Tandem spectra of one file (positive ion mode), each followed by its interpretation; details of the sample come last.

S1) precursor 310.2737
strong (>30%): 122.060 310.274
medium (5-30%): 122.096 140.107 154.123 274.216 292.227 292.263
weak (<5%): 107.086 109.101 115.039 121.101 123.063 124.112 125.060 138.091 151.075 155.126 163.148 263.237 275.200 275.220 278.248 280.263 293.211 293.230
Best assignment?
Composition C19H36NO2+; not identified further. Confidence 0.99. RT 325 s.
Peaks:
310.274: C19H36NO2+ (precursor)
292.263: C19H34NO+ (loss of H2O)
278.248: C18H32NO+ (loss of CH4O)
163.148: C12H19+
154.123: C9H16NO+
140.107: C8H14NO+
125.060: C7H9O2+
122.096: C8H12N+
122.060: C7H8NO+

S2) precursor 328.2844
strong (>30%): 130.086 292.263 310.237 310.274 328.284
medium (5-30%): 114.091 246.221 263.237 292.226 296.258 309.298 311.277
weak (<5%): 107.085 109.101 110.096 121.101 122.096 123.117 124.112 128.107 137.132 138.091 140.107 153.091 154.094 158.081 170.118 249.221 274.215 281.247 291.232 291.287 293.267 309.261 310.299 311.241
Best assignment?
C19H38NO3+; most likely C19H37NO3 as [M+H]+. No structure assigned. Confidence 0.79. RT 325 s.
Peaks:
328.284: C19H38NO3+ (precursor)
310.274: C19H36NO2+ (loss of H2O)
296.258: C18H34NO2+ (loss of CH4O)
292.263: C19H34NO+ (loss of 2 H2O)
281.247: C18H33O2+ (loss of CH5NO)
263.237: C18H31O+ (loss of CH7NO2)
246.221: C17H28N+ (loss of C2H10O3)
158.081: C7H12NO3+
140.107: C8H14NO+
137.132: C10H17+
130.086: C6H12NO2+
123.117: C9H15+
121.101: C9H13+
114.091: C6H12NO+
110.096: C7H12N+
109.101: C8H13+

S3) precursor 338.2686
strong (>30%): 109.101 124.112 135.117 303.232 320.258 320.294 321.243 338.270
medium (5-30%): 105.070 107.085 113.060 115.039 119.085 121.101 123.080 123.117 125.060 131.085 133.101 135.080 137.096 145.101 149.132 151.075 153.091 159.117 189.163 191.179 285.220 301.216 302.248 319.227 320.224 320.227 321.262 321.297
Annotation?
Composition C20H36NO3+; not identified further. Confidence 1.00. RT 326 s.
Peaks:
338.270: C20H36NO3+ (precursor)
321.243: C20H33O3+ (loss of NH3)
320.258: C20H34NO2+ (loss of H2O)
303.232: C20H31O2+ (loss of H2O + NH3)
302.248: C20H32NO+ (loss of 2 H2O)
285.220: C20H29O+ (loss of 2 H2O + NH3)
191.179: C14H23+
189.163: C14H21+
159.117: C12H15+
153.091: C9H13O2+
151.075: C9H11O2+
149.132: C11H17+
145.101: C11H13+
137.096: C9H13O+
135.117: C10H15+
135.080: C9H11O+
133.101: C10H13+
131.085: C10H11+
125.060: C7H9O2+
123.117: C9H15+
123.080: C8H11O+
121.101: C9H13+
119.085: C9H11+
115.039: C5H7O3+
113.060: C6H9O2+
109.101: C8H13+
107.085: C8H11+
105.070: C8H9+

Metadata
Organism: Streptomyces sp.
Acquired on: Q Exactive
This injection: medium: ISP-2 agar; method: C18 reversed phase, positive mode DDA, Q Exactive; material: culture extract; time: 14 days; extract: methanol
Data set: 100 actinobacteria strains in ISP-2 media
Keywords: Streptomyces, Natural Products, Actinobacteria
